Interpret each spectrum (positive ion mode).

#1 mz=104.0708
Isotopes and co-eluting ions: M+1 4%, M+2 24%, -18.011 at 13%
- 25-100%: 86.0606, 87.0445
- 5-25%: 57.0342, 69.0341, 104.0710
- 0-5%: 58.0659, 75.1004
Ion C4H10NO2+, likely [M+H]+ of C4H9NO2; structure open. Confidence 0.94. RT 12.3 min. CE 35.
Chance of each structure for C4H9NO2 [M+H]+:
gamma-Aminobutyric acid, NCCCC(=O)O (40%)
none of these (60%)

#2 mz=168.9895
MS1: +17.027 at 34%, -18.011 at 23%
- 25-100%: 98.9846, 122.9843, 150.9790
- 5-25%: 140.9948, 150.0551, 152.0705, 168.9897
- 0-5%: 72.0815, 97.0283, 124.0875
Ion C3H6O6P+, likely [M+H]+ of C3H5O6P; structure open. Confidence 0.96. RT 12.3 min. CE 35.
Chance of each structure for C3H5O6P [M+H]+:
Phosphoenolpyruvate, C=C(OP(=O)(O)O)C(=O)O (30%)
O=CC(C=O)OP(=O)(O)O (in silico) (6%)
O=C(CO)C(=O)P(=O)(O)O (in silico) (4%)
Phosphonopyruvate, O=C(O)C(=O)CP(=O)(O)O (4%)
none of these (56%)

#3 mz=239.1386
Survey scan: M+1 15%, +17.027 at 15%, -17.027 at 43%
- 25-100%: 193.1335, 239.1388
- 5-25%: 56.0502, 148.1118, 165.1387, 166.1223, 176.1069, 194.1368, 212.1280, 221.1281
Ion formula C12H19N2O3+; adduct and structure open. Class: Carboxylic acids and derivatives. Confidence 0.98. RT 12.3 min. CE 35.

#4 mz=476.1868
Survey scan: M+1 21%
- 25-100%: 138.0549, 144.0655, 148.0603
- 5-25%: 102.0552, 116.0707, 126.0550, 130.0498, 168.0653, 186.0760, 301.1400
[M+H]+ of C19H29N3O11. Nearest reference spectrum (anNAM)-Ae, C(C)(NC(=O)C(C)OC1C(O)C2COC(O2)C1NC(C)=O)C(=O)NC(CCC(=O)O)C(=O)O; the fit is partial, so an isomer is as likely. RT 12.3 min. CE 35.

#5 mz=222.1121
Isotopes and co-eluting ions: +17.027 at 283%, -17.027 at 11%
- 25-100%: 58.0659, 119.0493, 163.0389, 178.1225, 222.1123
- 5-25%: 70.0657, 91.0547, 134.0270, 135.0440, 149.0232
Ion formula C12H16NO3+; adduct and structure open. Confidence 1.00. RT 12.3 min. CE 35.
Chance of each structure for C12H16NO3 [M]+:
C[N+](C)(C)CC(=O)c1ccc(C(=O)O)cc1 (in silico) (9%)
C[N+](C)(C)C(C(=O)O)C(=O)c1ccccc1 (in silico) (7%)
none of these (84%)

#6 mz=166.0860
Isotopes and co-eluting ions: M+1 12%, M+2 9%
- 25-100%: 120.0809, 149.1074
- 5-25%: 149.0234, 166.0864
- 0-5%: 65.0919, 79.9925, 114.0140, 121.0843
Ion C9H12NO2+, likely [M+H]+ of C9H11NO2; structure open. Confidence 0.96. RT 12.3 min. CE 35.
Chance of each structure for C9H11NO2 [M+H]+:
Phenylalanine, NC(Cc1ccccc1)C(=O)O (33%)
none of these (67%)

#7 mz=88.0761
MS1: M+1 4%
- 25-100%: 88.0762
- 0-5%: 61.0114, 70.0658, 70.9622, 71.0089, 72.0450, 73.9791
Ion formula C4H10NO+; adduct and structure open. Confidence 0.91. RT 12.3 min. CE 35.
Chance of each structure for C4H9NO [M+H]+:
2-(1-Aziridinyl)ethanol, OCCN1CC1 (13%)
butanal oxime, CCCC=NO (4%)
2-(methylamino)prop-2-en-1-ol, C=C(CO)NC (4%)
none of these (79%)

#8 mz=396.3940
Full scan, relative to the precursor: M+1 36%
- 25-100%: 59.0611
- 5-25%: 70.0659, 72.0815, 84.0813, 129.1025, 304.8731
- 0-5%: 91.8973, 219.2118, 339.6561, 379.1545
Ion formula C24H50N3O+; adduct and structure open. This ion alone may not settle the call. Confidence 0.93. RT 12.3 min. CE 35.

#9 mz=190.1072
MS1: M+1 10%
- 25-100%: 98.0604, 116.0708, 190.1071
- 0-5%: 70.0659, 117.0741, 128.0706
Ion formula C8H16NO4+; adduct and structure open. Class: Carboxylic acids and derivatives. Confidence 1.00. RT 12.3 min. CE 35.

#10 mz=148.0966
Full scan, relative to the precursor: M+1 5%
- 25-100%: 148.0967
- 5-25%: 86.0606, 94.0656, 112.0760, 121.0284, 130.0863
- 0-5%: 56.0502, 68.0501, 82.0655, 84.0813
Ion formula C6H14NO3+; adduct and structure open. Class: Piperidines. Confidence 1.00. RT 12.3 min. CE 35.

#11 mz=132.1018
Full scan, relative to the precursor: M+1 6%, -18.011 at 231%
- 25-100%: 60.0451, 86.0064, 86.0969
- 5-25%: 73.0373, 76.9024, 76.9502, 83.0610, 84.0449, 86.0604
Ion C6H14NO2+, likely [M+H]+ of C6H13NO2; structure open. Confidence 0.98. RT 12.3 min. CE 35.
Chance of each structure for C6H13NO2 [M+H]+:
Leucine, CC(C)CC(N)C(=O)O (22%)
2-(propylamino)propanoic acid, CCCNC(C)C(=O)O (4%)
Isoleucine, CCC(C)C(N)C(=O)O (4%)
none of these (70%)

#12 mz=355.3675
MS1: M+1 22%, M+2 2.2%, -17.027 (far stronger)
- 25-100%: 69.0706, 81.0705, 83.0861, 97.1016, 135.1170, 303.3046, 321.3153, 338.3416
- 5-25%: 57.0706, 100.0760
Ion formula C22H47N2O+; adduct and structure open. Confidence 0.98. RT 12.3 min. CE 35.

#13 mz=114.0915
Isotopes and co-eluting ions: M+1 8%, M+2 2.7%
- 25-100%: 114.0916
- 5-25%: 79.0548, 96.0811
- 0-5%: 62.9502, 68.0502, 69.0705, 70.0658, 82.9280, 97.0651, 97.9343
Ion formula C6H12NO+; adduct and structure open. Confidence 1.00. RT 12.3 min. CE 35.

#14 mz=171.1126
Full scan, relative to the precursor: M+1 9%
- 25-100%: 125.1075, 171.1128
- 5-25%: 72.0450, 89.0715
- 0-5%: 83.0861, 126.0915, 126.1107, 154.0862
Ion C8H15N2O2+, likely [M+H]+ of C8H14N2O2; structure open. Class: Carboxylic acids and derivatives. Confidence 0.85. RT 12.4 min. CE 35.

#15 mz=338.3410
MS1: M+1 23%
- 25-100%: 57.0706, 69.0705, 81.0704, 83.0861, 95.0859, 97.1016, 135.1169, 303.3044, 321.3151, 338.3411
Ion formula C22H44NO+; adduct and structure open. Class: Fatty Acyls. Confidence 1.00. RT 12.4 min. CE 35.

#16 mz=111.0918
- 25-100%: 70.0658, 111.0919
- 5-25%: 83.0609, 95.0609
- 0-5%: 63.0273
Ion formula C6H11N2+; adduct and structure open. Confidence 0.99. RT 12.4 min. CE 35.

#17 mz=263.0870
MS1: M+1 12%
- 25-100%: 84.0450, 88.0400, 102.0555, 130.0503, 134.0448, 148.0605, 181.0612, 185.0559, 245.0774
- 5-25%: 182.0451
Ion C9H15N2O7+, likely [M+H]+ of C9H14N2O7; structure open. Confidence 0.96. RT 12.4 min. CE 35.
Chance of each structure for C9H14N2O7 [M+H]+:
Asp-Glu, NC(CC(=O)O)C(=O)NC(CCC(=O)O)C(=O)O (24%)
NC(CCC(=O)O)C(=O)NC(CC(=O)O)C(=O)O (16%)
Glutamylaspartate, NC(CCC(=O)NC(CC(=O)O)C(=O)O)C(=O)O (10%)
none of these (50%)

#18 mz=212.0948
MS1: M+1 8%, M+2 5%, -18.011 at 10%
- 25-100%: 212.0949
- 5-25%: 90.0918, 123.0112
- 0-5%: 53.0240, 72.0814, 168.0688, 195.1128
Ion formula C7H18NO4S+; adduct and structure open. Confidence 1.00. RT 12.4 min. CE 35.

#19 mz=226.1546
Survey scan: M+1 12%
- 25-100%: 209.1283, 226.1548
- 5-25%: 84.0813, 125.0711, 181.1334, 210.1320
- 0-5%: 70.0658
Ion C11H20N3O2+, likely [M+H]+ of C11H19N3O2; structure open. Confidence 0.98. RT 12.4 min. CE 35.
Chance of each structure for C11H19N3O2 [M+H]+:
NCCCCC1NC(=O)C2CCCN2C1=O (40%)
none of these (60%)

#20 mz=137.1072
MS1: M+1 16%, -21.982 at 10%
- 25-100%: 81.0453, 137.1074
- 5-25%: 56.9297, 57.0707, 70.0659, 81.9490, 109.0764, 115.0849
Best ion formula, uncertain: C8H13N2+. Confidence 0.74. RT 12.4 min. CE 35.

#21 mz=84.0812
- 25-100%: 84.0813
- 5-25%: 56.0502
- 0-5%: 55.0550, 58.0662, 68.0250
Ion formula C5H10N+; adduct and structure open. Confidence 0.91. RT 12.4 min. CE 35.
Chance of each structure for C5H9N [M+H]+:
Pentanenitrile, CCCCC#N (13%)
2-Methylbutyronitrile, CCC(C)C#N (6%)
1,2,3,6-Tetrahydropyridine, C1=CCNCC1 (5%)
2-methyl-1-azabicyclo[1.1.1]pentane, CC1C2CN1C2 (5%)
none of these (71%)

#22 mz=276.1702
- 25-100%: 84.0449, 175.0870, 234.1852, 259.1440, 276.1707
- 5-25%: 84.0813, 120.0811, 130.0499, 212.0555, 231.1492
Ion formula C15H22N3O2+; adduct and structure open. Confidence 0.98. RT 12.4 min. CE 35.

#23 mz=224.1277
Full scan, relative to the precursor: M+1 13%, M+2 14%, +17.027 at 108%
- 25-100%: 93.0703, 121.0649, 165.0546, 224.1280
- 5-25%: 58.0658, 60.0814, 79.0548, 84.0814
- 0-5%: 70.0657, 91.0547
Ion formula C12H18NO3+; adduct and structure open. Confidence 1.00. RT 12.5 min. CE 35.
Chance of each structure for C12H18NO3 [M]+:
tyrosine betaine, C[N+](C)(C)C(Cc1ccc(O)cc1)C(=O)O (10%)
C[N+](C)(C)CC(OC(=O)O)c1ccccc1 (in silico) (5%)
none of these (85%)

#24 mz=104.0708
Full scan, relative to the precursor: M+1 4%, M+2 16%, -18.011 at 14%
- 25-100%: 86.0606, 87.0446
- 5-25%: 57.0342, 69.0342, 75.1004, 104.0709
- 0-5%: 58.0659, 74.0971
Ion C4H10NO2+, likely [M+H]+ of C4H9NO2; structure open. Confidence 0.95. RT 12.5 min. CE 35.
Chance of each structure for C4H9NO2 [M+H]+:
gamma-Aminobutyric acid, NCCCC(=O)O (41%)
none of these (59%)

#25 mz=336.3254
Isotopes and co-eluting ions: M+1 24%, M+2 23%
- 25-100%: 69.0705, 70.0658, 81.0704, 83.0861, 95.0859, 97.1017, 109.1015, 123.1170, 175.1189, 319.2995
Ion formula C22H42NO+; adduct and structure open. Confidence 0.94. RT 12.5 min. CE 35.

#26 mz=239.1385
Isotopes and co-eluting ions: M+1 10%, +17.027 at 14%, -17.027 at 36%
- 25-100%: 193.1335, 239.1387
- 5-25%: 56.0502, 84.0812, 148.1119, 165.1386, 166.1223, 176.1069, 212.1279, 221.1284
Ion formula C12H19N2O3+; adduct and structure open. Class: Carboxylic acids and derivatives. Confidence 0.98. RT 12.5 min. CE 35.

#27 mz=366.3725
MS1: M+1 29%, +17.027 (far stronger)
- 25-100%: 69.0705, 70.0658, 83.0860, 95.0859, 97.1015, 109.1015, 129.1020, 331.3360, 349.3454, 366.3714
Unassigned. RT 12.5 min. CE 35.

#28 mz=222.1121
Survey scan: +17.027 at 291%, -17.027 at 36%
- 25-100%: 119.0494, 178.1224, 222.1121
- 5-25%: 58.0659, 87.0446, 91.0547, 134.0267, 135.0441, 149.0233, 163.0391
Ion formula C12H16NO3+; adduct and structure open. Confidence 1.00. RT 12.5 min. CE 35.
Chance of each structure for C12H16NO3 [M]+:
C[N+](C)(C)CC(=O)c1ccc(C(=O)O)cc1 (in silico) (9%)
C[N+](C)(C)C(C(=O)O)C(=O)c1ccccc1 (in silico) (7%)
none of these (84%)

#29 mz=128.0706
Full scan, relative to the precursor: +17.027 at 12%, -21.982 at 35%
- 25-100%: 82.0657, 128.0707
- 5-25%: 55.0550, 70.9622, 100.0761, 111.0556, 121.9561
Ion formula C6H10NO2+; adduct and structure open. May be an in-source fragment. Confidence 1.00. RT 12.5 min. CE 35.

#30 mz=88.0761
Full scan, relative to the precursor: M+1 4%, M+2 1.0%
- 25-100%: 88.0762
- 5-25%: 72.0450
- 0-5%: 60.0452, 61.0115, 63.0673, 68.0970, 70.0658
Ion formula C4H10NO+; adduct and structure open. Confidence 0.91. RT 12.5 min. CE 35.
Chance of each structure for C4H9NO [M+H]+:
Dimethylacetamide, CC(=O)N(C)C (14%)
Butyramide, CCCC(N)=O (9%)
Isobutyramide, CC(C)C(N)=O (8%)
2-amino-2-methylcyclopropan-1-ol, CC1(N)CC1O (6%)
4-iminobutan-2-ol, CC(O)CC=N (5%)
none of these (58%)

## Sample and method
Organism or sample type: Bacteroides fragilis
Instrument: Thermo Q-Exactive HF
Method: HILIC-HRMS
Strain: ATCC 25285
Material: microbial cells
Treatment: 13C-labelled inulin tracer
Time: 24 h
Sample: sample source: Bacteroides fragilis cells
Data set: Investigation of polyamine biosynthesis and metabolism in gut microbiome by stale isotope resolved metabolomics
